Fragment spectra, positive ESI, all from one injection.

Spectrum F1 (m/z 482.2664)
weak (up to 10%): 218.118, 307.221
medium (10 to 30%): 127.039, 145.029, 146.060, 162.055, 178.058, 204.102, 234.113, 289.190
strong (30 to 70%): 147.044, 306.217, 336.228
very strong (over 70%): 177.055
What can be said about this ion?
Likely formula C27H35N3O5 ([M+H]+, ion C27H36N3O5+). (p = 0.98). Retention 2.7 min.
Peaks: 127.039: C6H7O3+ | 145.029: C9H5O2+ | 146.060: C9H8NO+ | 147.044: C9H7O2+ | 162.055: C9H8NO2+ | 177.055: C10H9O3+ | 204.102: C12H14NO2+ | 218.118: C13H16NO2+ | 234.113: C13H16NO3+ | 289.190: C17H25N2O2+ | 306.217: C17H28N3O2+ | 336.228: C18H30N3O3+

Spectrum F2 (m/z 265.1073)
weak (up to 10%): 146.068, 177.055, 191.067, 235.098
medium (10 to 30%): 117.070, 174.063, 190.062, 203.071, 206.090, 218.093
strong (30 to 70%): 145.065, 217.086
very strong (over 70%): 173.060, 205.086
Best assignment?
Composition C14H17O5+; not identified further. (p = 1.00). Retention 2.7 min.
Peaks: 117.070: C9H9+ | 145.065: C10H9O+ | 173.060: C11H9O2+ (loss of C3H8O3) | 177.055: C10H9O3+ (loss of C4H8O2) | 190.062: C11H10O3+• | 203.071: C12H11O3+ (loss of C2H6O2) | 205.086: C12H13O3+ (loss of C2H4O2) | 217.086: C13H13O3+ (loss of CH4O2) | 218.093: C13H14O3+• | 235.098: C13H15O4+ (loss of CH2O)

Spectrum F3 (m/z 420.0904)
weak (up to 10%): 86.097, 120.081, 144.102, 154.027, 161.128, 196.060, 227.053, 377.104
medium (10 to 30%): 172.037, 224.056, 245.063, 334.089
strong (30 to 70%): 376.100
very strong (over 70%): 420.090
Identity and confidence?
Likely formula C17H19NO10 ([M+Na]+, ion C17H19NNaO10+). (p = 0.94). Retention 1.9 min.
Peaks: 86.097: C5H12N+ | 120.081: C8H10N+ | 144.102: C7H14NO2+ | 154.027: C8H5NNaO+ | 172.037: C8H7NNaO2+ | 196.060: C9H10NO4+ | 224.056: C10H10NO5+ | 227.053: C8H12NaO6+ | 245.063: C8H14NaO7+ | 334.089: C14H17NNaO7+ (loss of C3H2O3) | 376.100: C16H19NNaO8+ (loss of CO2) | 420.090: C17H19NNaO10+ (precursor)
Chance of each structure for C17H19NO10 [M+Na]+: 0.11 O=C(O)CC(=O)OCC1OC(OC2C(O)=Nc3ccccc32)C(O)C(O)C1O (in silico) | 0.11 O=C(O)CC(=O)OCC1OC(Oc2cc3cc[nH]c3cc2O)C(O)C(O)C1O | 0.78 not listed

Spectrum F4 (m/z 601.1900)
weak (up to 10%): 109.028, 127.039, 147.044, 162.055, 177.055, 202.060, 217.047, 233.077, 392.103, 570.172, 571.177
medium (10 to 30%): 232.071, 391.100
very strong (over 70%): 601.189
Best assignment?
Likely formula C28H34O13 ([M+Na]+, ion C28H34NaO13+). (p = 0.93). Retention 2.8 min.
Peaks: 109.028: C6H5O2+ | 127.039: C6H7O3+ | 147.044: C9H7O2+ | 177.055: C10H9O3+ | 217.047: C10H10NaO4+ | 232.071: C11H13NaO4+• | 391.100: C17H20NaO9+ | 571.177: C27H32NaO12+ (loss of CH2O) | 601.189: C28H34NaO13+ (precursor)
Chance of each structure for C28H34O13 [M+Na]+: 0.21 COc1cc(C=CC(=O)OCC2OC(Oc3c(OC)cc(C=CCO)cc3OC)C(O)C(O)C2O)cc(OC)c1O (in silico) | 0.79 not listed

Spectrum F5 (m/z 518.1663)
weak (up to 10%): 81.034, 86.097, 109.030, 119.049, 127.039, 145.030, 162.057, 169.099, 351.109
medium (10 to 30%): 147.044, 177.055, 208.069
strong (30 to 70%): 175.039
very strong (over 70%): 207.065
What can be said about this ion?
Composition C25H28NO11+; not identified further. (p = 0.97). Retention 2.9 min.
Peaks: 81.034: C5H5O+ | 86.097: C5H12N+ | 119.049: C8H7O+ | 127.039: C6H7O3+ | 147.044: C9H7O2+ | 175.039: C10H7O3+ | 177.055: C10H9O3+ | 207.065: C11H11O4+ | 351.109: C17H19O8+

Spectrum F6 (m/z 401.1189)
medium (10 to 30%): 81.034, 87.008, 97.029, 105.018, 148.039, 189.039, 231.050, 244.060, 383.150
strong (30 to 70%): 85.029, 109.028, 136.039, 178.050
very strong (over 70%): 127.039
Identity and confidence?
Likely formula C16H17NO10 ([M+NH4]+, ion C16H21N2O10+). (p = 0.94). Retention 2.3 min.
Peaks: 81.034: C5H5O+ | 85.029: C4H5O2+ | 87.008: C3H3O3+ | 97.029: C5H5O2+ | 105.018: C3H5O4+ | 109.028: C6H5O2+ | 127.039: C6H7O3+ | 136.039: C7H6NO2+ | 148.039: C8H6NO2+ | 178.050: C9H8NO3+ | 189.039: C7H9O6+ | 231.050: C9H11O7+ | 244.060: C13H10NO4+

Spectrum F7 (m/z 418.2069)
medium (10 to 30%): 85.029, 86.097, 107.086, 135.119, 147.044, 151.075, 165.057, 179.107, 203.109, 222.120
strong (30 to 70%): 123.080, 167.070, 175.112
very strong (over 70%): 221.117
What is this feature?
Likely formula C19H28O9 ([M+NH4]+, ion C19H32NO9+). (p = 0.96). Retention 2.5 min.
Peaks: 85.029: C4H5O2+ | 107.086: C8H11+ | 123.080: C8H11O+ | 147.044: C9H7O2+ | 151.075: C9H11O2+ | 165.057: C12H7N+• | 167.070: C9H11O3+ | 175.112: C12H15O+ | 179.107: C11H15O2+ | 221.117: C13H17O3+

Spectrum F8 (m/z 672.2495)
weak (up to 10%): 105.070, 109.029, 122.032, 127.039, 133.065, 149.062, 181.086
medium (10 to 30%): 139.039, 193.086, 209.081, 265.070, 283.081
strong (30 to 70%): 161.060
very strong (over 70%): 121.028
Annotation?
Likely formula C30H38O16 ([M+NH4]+, ion C30H42NO16+). Class: Organooxygen compounds. (p = 0.98). Retention 2.1 min.
Peaks: 105.070: C8H9+ | 109.029: C6H5O2+ | 121.028: C7H5O2+ | 127.039: C6H7O3+ | 133.065: C9H9O+ | 139.039: C7H7O3+ | 161.060: C10H9O2+ | 181.086: C10H13O3+ | 193.086: C11H13O3+ | 209.081: C11H13O4+ | 265.070: C13H13O6+ | 283.081: C13H15O7+

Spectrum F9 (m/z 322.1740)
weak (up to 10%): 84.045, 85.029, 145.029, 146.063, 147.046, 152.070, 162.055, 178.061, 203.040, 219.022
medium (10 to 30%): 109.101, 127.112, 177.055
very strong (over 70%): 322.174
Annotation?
Likely formula C14H25N3O4 ([M+Na]+, ion C14H25N3NaO4+). Another ion of the same compound would help confirm this. (p = 0.90). Retention 1.8 min.
Peaks: 84.045: C4H6NO+ | 85.029: C4H5O2+ | 109.101: C8H13+ | 127.112: C8H15O+ | 145.029: C9H5O2+ | 152.070: C8H10NO2+ | 162.055: C9H8NO2+ | 177.055: C10H9O3+ | 322.174: C14H25N3NaO4+ (precursor)

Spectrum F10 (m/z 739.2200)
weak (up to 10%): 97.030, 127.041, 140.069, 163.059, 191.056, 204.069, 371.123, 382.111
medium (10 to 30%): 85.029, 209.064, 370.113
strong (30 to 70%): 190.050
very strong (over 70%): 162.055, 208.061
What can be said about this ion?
Composition C32H39N2O18+; not identified further. Class: Indoles and derivatives. (p = 0.99). Retention 1.5 min.
Peaks: 85.029: C4H5O2+ | 162.055: C9H8NO2+ | 190.050: C10H8NO3+ | 208.061: C10H10NO4+ | 370.113: C16H20NO9+ | 371.123: C19H19N2O6+

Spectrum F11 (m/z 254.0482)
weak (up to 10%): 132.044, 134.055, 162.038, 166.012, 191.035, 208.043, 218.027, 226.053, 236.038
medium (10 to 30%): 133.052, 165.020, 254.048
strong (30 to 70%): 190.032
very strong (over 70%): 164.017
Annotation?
Likely formula C11H11NO4S ([M+H]+, ion C11H12NO4S+). Class: Indoles and derivatives. (p = 0.97). Retention 1.8 min.
Peaks: 133.052: C8H7NO+• | 164.017: C8H6NOS+ (loss of C3H6O3) | 190.032: C10H8NOS+ (loss of CH2O2 + H2O) | 208.043: C10H10NO2S+ (loss of CH2O2) | 236.038: C11H10NO3S+ (loss of H2O) | 254.048: C11H12NO4S+ (precursor)

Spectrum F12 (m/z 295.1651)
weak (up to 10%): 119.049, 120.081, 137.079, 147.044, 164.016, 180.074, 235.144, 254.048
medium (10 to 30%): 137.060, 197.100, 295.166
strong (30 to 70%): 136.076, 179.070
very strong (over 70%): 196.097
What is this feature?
Likely formula C15H22N2O4 ([M+H]+, ion C15H23N2O4+). Class: Carboxylic acids and derivatives. (p = 0.96). Retention 1.9 min.
Peaks: 119.049: C8H7O+ | 136.076: C8H10NO+ | 137.060: C8H9O2+ | 147.044: C9H7O2+ | 179.070: C10H11O3+ | 196.097: C10H14NO3+ (loss of C5H9NO) | 235.144: C13H19N2O2+ (loss of C2H4O2) | 295.166: C15H23N2O4+ (precursor)
Chance of each structure for C15H22N2O4 [M+H]+: 0.18 COC(=O)C(Cc1ccc(O)cc1)NC(=O)C(N)C(C)C | 0.82 not listed

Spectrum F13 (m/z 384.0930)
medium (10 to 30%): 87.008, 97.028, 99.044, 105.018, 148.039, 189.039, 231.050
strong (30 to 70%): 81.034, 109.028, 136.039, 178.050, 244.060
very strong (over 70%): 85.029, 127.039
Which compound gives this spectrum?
Composition C16H18NO10+; not identified further. (p = 0.94). Retention 2.3 min.
Peaks: 81.034: C5H5O+ | 85.029: C4H5O2+ | 87.008: C3H3O3+ | 97.028: C5H5O2+ | 99.044: C5H7O2+ | 105.018: C3H5O4+ | 109.028: C6H5O2+ | 127.039: C6H7O3+ | 136.039: C7H6NO2+ | 148.039: C8H6NO2+ | 178.050: C9H8NO3+ | 189.039: C7H9O6+ | 231.050: C9H11O7+ | 244.060: C13H10NO4+

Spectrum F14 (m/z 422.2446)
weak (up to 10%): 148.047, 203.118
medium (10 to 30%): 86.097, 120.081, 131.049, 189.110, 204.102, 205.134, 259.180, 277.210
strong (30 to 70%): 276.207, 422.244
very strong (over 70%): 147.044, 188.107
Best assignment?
Likely formula C25H31N3O3 ([M+H]+, ion C25H32N3O3+). (p = 0.97). Retention 3.0 min.
Peaks: 86.097: C5H12N+ | 120.081: C8H10N+ | 131.049: C9H7O+ | 147.044: C9H7O2+ | 188.107: C12H14NO+ | 203.118: C12H15N2O+ | 204.102: C12H14NO2+ | 205.134: C12H17N2O+ | 259.180: C16H23N2O+ | 276.207: C16H26N3O+ | 422.244: C25H32N3O3+ (precursor)

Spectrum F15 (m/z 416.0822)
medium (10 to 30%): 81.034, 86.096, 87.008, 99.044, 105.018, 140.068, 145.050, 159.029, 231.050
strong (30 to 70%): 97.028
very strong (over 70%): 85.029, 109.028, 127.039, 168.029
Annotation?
Tentative composition C16H18NO12+. (p = 0.81). Retention 1.5 min.
Peaks: 81.034: C5H5O+ | 85.029: C4H5O2+ | 86.096: C5H12N+ | 87.008: C3H3O3+ | 97.028: C5H5O2+ | 99.044: C5H7O2+ | 105.018: C3H5O4+ | 109.028: C6H5O2+ | 127.039: C6H7O3+ | 145.050: C6H9O4+ | 159.029: C6H7O5+ | 168.029: C7H6NO4+ | 231.050: C9H11O7+

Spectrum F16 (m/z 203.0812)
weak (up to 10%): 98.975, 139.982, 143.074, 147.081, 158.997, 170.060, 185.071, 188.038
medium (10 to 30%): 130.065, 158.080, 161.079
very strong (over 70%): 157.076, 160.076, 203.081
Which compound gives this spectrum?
Composition C11H11N2O2+; not identified further. (p = 0.91). Retention 2.1 min.
Peaks: 130.065: C9H8N+ (loss of C2H3NO2) | 147.081: C10H11O+ (loss of CN2O) | 157.076: C10H9N2+ (loss of CH2O2) | 160.076: C10H10NO+ (loss of HNCO) | 185.071: C11H9N2O+ (loss of H2O) | 203.081: C11H11N2O2+ (precursor)

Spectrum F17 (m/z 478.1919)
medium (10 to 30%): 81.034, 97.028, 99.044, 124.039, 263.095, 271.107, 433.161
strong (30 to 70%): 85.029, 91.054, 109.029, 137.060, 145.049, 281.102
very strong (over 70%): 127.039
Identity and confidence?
Composition C20H32NO12+; not identified further. Class: Organooxygen compounds. (p = 1.00). Retention 2.1 min.
Peaks: 81.034: C5H5O+ | 85.029: C4H5O2+ | 91.054: C7H7+ | 97.028: C5H5O2+ | 99.044: C5H7O2+ | 109.029: C6H5O2+ | 127.039: C6H7O3+ | 137.060: C8H9O2+ | 145.049: C6H9O4+ | 281.102: C14H17O6+

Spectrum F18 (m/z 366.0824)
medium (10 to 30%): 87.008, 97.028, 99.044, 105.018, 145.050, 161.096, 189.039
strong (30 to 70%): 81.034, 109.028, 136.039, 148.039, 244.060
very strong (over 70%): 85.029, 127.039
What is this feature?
Composition C16H16NO9+; not identified further. Another ion of the same compound would help confirm this. (p = 0.92). Retention 2.3 min.
Peaks: 81.034: C5H5O+ | 85.029: C4H5O2+ | 87.008: C3H3O3+ | 97.028: C5H5O2+ | 99.044: C5H7O2+ | 105.018: C3H5O4+ | 109.028: C6H5O2+ | 127.039: C6H7O3+ | 136.039: C7H6NO2+ | 145.050: C6H9O4+ | 148.039: C8H6NO2+ | 161.096: C11H13O+ | 189.039: C7H9O6+ | 244.060: C13H10NO4+

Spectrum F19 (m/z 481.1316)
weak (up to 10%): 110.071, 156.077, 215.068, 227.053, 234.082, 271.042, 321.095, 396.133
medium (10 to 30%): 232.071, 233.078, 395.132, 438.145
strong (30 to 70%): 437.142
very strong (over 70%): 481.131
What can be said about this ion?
Likely formula C20H26O12 ([M+Na]+, ion C20H26NaO12+). Class: Organooxygen compounds. (p = 0.94). Retention 2.0 min.
Peaks: 215.068: C11H12NaO3+ | 227.053: C8H12NaO6+ | 232.071: C11H13NaO4+• | 233.078: C11H14NaO4+ | 271.042: C9H12NaO8+ | 321.095: C14H18NaO7+ | 395.132: C17H24NaO9+ (loss of C3H2O3) | 437.142: C19H26NaO10+ (loss of CO2) | 481.131: C20H26NaO12+ (precursor)
Chance of each structure for C20H26O12 [M+Na]+: 0.20 COc1cc(C=CCO)cc(OC)c1OC1OC(COC(=O)CC(=O)O)C(O)C(O)C1O (in silico) | 0.80 not listed

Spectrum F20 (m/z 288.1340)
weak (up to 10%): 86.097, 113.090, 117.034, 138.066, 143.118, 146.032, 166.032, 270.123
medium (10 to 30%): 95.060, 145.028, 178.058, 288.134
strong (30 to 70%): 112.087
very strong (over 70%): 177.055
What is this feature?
Composition C15H18N3O3+; not identified further. (p = 0.99). Retention 1.8 min.
Peaks: 86.097: C5H12N+ | 95.060: C5H7N2+ | 112.087: C5H10N3+ | 138.066: C6H8N3O+ | 145.028: C9H5O2+ | 177.055: C10H9O3+ | 288.134: C15H18N3O3+ (precursor)

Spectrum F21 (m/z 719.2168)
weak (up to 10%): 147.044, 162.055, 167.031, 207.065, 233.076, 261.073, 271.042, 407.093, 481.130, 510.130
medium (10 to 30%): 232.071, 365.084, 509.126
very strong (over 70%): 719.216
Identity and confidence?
Likely formula C32H40O17 ([M+Na]+, ion C32H40NaO17+). (p = 0.96). Retention 2.8 min.
Peaks: 147.044: C9H7O2+ | 167.031: C6H8NaO4+ | 207.065: C11H11O4+ | 232.071: C11H13NaO4+• | 261.073: C12H14NaO5+ | 271.042: C9H12NaO8+ | 365.084: C15H18NaO9+ | 407.093: C17H20NaO10+ | 481.130: C20H26NaO12+ | 719.216: C32H40NaO17+ (precursor)

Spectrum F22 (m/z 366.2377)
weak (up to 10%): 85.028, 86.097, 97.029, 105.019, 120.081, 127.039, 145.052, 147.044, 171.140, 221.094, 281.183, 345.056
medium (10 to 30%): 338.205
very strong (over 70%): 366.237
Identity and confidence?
Likely formula C17H33N3O4 ([M+Na]+, ion C17H33N3NaO4+). Class: Polypeptides. Another ion of the same compound would help confirm this. (p = 0.92). Retention 2.7 min.
Peaks: 85.028: C4H5O2+ | 86.097: C5H12N+ | 97.029: C5H5O2+ | 105.019: C3H5O4+ | 120.081: C8H10N+ | 127.039: C6H7O3+ | 145.052: C9H7NO+• | 147.044: C9H7O2+ | 281.183: C13H26N2NaO3+ (loss of C4H7NO) | 338.205: C15H29N3NaO4+ (loss of C2H4) | 366.237: C17H33N3NaO4+ (precursor)

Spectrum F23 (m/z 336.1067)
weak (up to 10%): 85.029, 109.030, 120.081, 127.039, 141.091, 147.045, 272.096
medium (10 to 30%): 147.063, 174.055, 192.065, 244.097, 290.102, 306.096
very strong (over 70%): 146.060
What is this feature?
Composition C16H18NO7+; not identified further. (p = 0.96). Retention 1.6 min.
Peaks: 85.029: C4H5O2+ | 120.081: C8H10N+ | 127.039: C6H7O3+ | 141.091: C8H13O2+ | 146.060: C9H8NO+ | 147.045: C9H7O2+ | 174.055: C10H8NO2+ | 192.065: C10H10NO3+ | 244.097: C14H14NO3+ (loss of C2H4O4) | 290.102: C15H16NO5+ (loss of CH2O2) | 306.096: C15H16NO6+ (loss of CH2O)

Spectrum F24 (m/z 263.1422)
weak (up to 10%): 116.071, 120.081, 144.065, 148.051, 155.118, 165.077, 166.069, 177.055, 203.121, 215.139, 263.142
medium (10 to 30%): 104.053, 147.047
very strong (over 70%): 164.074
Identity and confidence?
Likely formula C11H22N2O3S ([M+H]+, ion C11H23N2O3S+). Class: Carboxylic acids and derivatives. (p = 0.99). Retention 1.8 min.
Peaks: 104.053: C4H10NS+ | 116.071: C5H10NO2+ | 147.047: C6H11O2S+ | 155.118: C8H15N2O+ | 164.074: C6H14NO2S+ (loss of C5H9NO) | 263.142: C11H23N2O3S+ (precursor)
Chance of each structure for C11H22N2O3S [M+H]+: 0.19 COC(=O)C(CCSC)NC(=O)C(N)C(C)C (in silico) | 0.81 not listed

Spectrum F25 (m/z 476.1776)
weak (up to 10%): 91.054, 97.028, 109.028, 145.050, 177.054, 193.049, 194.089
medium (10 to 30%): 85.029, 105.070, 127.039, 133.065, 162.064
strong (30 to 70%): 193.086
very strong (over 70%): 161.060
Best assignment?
Likely formula C20H26O12 ([M+NH4]+, ion C20H30NO12+). Class: Organooxygen compounds. (p = 0.98). Retention 2.0 min.
Peaks: 85.029: C4H5O2+ | 91.054: C7H7+ | 97.028: C5H5O2+ | 105.070: C8H9+ | 109.028: C6H5O2+ | 127.039: C6H7O3+ | 133.065: C9H9O+ | 145.050: C6H9O4+ | 161.060: C10H9O2+ | 177.054: C10H9O3+ | 193.086: C11H13O3+
Chance of each structure for C20H26O12 [M+NH4]+: 0.20 COc1cc(C=CCO)cc(OC)c1OC1OC(COC(=O)CC(=O)O)C(O)C(O)C1O (in silico) | 0.80 not listed

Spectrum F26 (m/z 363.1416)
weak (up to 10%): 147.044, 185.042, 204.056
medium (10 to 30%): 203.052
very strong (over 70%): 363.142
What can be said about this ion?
Likely formula C17H24O7 ([M+Na]+, ion C17H24NaO7+). (p = 0.97). Retention 2.3 min.
Peaks: 185.042: C6H10NaO5+ | 203.052: C6H12NaO6+ | 363.142: C17H24NaO7+ (precursor)

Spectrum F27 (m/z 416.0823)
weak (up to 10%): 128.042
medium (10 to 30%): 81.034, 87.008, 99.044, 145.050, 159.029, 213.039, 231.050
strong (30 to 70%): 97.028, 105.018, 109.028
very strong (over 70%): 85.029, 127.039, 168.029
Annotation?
Tentative composition C16H18NO12+. (p = 0.81). Retention 2.0 min.
Peaks: 81.034: C5H5O+ | 85.029: C4H5O2+ | 87.008: C3H3O3+ | 97.028: C5H5O2+ | 99.044: C5H7O2+ | 105.018: C3H5O4+ | 109.028: C6H5O2+ | 127.039: C6H7O3+ | 145.050: C6H9O4+ | 159.029: C6H7O5+ | 168.029: C7H6NO4+ | 213.039: C9H9O6+ | 231.050: C9H11O7+

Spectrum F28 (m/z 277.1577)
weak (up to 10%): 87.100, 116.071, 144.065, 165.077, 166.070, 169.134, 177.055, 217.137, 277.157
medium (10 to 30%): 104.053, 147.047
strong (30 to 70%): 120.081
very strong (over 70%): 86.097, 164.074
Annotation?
Likely formula C12H24N2O3S ([M+H]+, ion C12H25N2O3S+). Class: Carboxylic acids and derivatives. (p = 0.98). Retention 2.2 min.
Peaks: 86.097: C5H12N+ | 104.053: C4H10NS+ | 120.081: C8H10N+ | 147.047: C6H11O2S+ | 164.074: C6H14NO2S+ | 169.134: C9H17N2O+ | 217.137: C10H21N2OS+ (loss of C2H4O2) | 277.157: C12H25N2O3S+ (precursor)
Chance of each structure for C12H24N2O3S [M+H]+: 0.12 COC(=O)C(CCSC)NC(=O)C(N)CC(C)C (in silico) | 0.88 not listed

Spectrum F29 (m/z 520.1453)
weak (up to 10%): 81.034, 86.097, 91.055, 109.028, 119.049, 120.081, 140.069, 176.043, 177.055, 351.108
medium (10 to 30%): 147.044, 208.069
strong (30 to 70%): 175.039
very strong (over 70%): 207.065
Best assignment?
Composition C24H26NO12+; not identified further. (p = 0.97). Retention 2.8 min.
Peaks: 119.049: C8H7O+ | 147.044: C9H7O2+ | 175.039: C10H7O3+ | 177.055: C10H9O3+ | 207.065: C11H11O4+ | 351.108: C17H19O8+

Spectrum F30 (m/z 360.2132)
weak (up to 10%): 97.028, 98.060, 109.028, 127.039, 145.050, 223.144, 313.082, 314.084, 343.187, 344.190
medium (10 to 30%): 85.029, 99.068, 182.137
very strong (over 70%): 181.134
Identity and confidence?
Tentative composition C16H30N3O6+. (p = 0.59). Retention 2.3 min.
Peaks: 85.029: C4H5O2+ | 97.028: C5H5O2+ | 127.039: C6H7O3+ | 145.050: C6H9O4+ | 181.134: C10H17N2O+ | 343.187: C16H27N2O6+ (loss of NH3)

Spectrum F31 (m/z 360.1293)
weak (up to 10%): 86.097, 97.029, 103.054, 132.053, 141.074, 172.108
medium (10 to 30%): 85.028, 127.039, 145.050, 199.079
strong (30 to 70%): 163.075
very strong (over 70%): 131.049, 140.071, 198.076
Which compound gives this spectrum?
Likely formula C15H21NO9 ([M+H]+, ion C15H22NO9+). (p = 0.99). Retention 1.5 min.
Peaks: 85.028: C4H5O2+ | 86.097: C5H12N+ | 97.029: C5H5O2+ | 103.054: C8H7+ | 127.039: C6H7O3+ | 131.049: C9H7O+ | 140.071: C7H10NO2+ | 145.050: C6H9O4+ | 163.075: C10H11O2+ | 198.076: C9H12NO4+

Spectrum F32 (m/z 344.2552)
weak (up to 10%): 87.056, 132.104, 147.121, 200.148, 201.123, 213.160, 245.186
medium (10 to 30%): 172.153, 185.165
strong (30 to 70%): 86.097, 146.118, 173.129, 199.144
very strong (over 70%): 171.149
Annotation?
Likely formula C17H33N3O4 ([M+H]+, ion C17H34N3O4+). Class: Polypeptides. (p = 0.97). Retention 2.7 min.
Peaks: 86.097: C5H12N+ | 87.056: C3H7N2O+ | 146.118: C7H16NO2+ | 171.149: C9H19N2O+ | 173.129: C8H17N2O2+ | 185.165: C10H21N2O+ | 199.144: C10H19N2O2+ | 201.123: C9H17N2O3+ | 213.160: C11H21N2O2+ | 245.186: C12H25N2O3+ (loss of C5H9NO)

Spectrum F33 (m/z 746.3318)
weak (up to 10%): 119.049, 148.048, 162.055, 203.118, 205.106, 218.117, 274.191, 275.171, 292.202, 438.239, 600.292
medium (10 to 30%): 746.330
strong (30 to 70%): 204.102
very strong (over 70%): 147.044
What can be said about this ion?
Likely formula C40H47N3O11 ([M+H]+, ion C40H48N3O11+). (p = 0.94). Retention 2.7 min.
Peaks: 119.049: C8H7O+ | 147.044: C9H7O2+ | 203.118: C12H15N2O+ | 204.102: C12H14NO2+ | 274.191: C16H24N3O+ | 292.202: C16H26N3O2+ | 438.239: C25H32N3O4+ | 600.292: C31H42N3O9+ | 746.330: C40H48N3O11+ (precursor)

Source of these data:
Organism: Zea mays with Bacillus subtilis
Instrument: Q-Exactive
Preparation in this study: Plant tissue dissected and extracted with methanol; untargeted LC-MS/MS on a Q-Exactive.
Material: corn plant tissue
Extract: methanol
Treatment: Bacillus subtilis inoculation
Study: Corn-Bacillus Interaction V
